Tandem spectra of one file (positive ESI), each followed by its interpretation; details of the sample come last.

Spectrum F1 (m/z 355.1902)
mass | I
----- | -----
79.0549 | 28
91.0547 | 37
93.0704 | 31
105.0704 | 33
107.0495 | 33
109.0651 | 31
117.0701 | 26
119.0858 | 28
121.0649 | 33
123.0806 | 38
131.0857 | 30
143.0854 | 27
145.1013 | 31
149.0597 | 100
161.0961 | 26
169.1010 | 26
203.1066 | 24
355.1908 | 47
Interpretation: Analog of Canrenoic acid (CC12CCC(=O)C=C1C=CC1C2CCC2(C)C1CCC2(O)CCC(=O)O); mass difference -4.0313, -H4. Likely C22H26O4, observed as [M+H]+. Treat the relationship as a lead only. Eluted at 432 s.

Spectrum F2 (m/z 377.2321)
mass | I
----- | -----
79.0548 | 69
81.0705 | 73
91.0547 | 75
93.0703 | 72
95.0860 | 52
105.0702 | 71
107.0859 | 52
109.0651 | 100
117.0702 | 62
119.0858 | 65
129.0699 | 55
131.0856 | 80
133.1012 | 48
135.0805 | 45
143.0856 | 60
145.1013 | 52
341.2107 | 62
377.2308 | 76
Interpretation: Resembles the [M+H]+ spectrum of 7-hydroxy-1,4a-dimethyl-9-oxo-7-propan-2-yl-2,3,4,4b,5,6,10,10a-octahydrophenanthrene-1-carboxylic acid (CC(C)C1(O)C=C2C(=O)CC3C(C)(C(=O)O)CCCC3(C)C2CC1, m/z 335.2217); the precursor differs by +C2H2O. Likely C22H32O5, observed as [M+H]+. The formula is firmer than the structure. Eluted at 437 s.

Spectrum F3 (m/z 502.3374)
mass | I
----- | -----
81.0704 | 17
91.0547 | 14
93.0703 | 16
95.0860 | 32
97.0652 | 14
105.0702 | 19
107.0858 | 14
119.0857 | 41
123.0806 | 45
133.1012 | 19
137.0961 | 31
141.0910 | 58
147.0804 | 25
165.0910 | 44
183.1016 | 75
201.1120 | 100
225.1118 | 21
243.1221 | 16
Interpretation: Likely formula C26H44O8 ([M+NH4]+, ion C26H48NO8+). (p = 0.94). Eluted at 435 s.

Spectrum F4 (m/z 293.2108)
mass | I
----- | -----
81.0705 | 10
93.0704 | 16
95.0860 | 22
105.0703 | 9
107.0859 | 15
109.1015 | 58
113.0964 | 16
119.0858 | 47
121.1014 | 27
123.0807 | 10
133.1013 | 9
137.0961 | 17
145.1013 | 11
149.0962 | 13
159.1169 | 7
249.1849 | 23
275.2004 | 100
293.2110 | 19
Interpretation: Ion formula C18H29O3+; adduct and structure open. (p = 1.00). Eluted at 430 s.

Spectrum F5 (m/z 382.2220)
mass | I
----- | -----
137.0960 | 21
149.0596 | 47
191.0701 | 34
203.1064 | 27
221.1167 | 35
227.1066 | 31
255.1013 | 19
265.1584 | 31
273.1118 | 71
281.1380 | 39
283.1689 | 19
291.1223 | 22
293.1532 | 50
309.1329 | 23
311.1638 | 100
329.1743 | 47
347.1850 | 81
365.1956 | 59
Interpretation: Likely formula C20H28O6 ([M+NH4]+, ion C20H32NO6+). (p = 0.99). Eluted at 426 s.

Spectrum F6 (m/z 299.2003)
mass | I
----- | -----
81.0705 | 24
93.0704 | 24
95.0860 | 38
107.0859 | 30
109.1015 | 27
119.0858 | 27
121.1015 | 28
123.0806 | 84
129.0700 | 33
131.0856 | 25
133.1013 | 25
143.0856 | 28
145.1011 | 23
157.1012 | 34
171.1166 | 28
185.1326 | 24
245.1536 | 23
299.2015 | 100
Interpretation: Ion formula C20H27O2+; adduct and structure open. (p = 1.00). Eluted at 421 s.

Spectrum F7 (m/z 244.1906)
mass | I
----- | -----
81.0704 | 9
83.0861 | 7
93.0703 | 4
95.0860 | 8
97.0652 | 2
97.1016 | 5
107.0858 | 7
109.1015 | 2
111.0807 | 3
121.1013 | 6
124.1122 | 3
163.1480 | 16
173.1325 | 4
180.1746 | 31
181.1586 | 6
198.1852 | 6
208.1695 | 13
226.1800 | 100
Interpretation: Likely formula C13H25NO3 ([M+H]+, ion C13H26NO3+). Likely class: Fatty Acyls. (p = 0.99). Eluted at 438 s.
Chance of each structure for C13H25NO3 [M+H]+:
  13-amino-13-oxotridecanoic acid, NC(=O)CCCCCCCCCCCC(=O)O (in silico): 0.21
  none of these: 0.79

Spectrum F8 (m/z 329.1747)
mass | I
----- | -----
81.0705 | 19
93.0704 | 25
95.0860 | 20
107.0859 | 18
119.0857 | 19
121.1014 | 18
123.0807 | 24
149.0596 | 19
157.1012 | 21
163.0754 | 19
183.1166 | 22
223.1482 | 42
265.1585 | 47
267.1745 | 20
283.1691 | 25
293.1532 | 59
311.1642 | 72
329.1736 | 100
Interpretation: Precursor ion composition C20H25O4+; no structure assigned. Possibly an in-source product of F5. Eluted at 428 s.

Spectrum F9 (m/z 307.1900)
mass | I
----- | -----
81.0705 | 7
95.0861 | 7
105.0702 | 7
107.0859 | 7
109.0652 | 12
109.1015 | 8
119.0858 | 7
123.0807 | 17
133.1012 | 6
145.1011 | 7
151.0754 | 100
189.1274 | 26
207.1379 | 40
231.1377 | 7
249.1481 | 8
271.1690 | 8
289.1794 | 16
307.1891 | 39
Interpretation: Ion formula C18H27O4+; adduct and structure open. (p = 1.00). Eluted at 427 s.

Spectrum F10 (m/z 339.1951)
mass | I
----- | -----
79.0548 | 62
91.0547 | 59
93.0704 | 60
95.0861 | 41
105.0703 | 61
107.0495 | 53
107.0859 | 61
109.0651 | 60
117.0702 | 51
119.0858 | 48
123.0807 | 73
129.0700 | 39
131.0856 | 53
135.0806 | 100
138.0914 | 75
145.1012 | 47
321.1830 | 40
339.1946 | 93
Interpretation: Ion formula C22H27O3+; adduct and structure open. (p = 1.00). Eluted at 433 s.

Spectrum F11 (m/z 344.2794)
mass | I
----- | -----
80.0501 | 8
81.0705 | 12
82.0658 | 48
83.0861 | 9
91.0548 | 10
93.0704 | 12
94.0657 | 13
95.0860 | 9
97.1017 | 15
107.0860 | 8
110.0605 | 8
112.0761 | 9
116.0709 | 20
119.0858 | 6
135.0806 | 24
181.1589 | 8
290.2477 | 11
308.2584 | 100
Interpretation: Ion formula C19H38NO4+; adduct and structure open. (p = 0.99). Eluted at 429 s.

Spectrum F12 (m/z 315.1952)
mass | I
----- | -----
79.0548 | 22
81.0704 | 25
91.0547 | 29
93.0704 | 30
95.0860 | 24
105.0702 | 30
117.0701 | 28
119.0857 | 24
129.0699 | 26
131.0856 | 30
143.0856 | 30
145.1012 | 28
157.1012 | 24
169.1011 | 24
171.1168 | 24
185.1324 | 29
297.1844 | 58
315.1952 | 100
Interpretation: Ion formula C20H27O3+; adduct and structure open. (p = 1.00). Eluted at 443 s.

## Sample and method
Species named by the depositors: Lingulodinium
Instrument: Q Exactive
Preparation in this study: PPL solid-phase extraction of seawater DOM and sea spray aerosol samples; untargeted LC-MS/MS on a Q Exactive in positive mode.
Run details: setting: coastal pier, red tide bloom; method: positive mode; material: seawater dissolved organic matter (PPL extracted)
Title: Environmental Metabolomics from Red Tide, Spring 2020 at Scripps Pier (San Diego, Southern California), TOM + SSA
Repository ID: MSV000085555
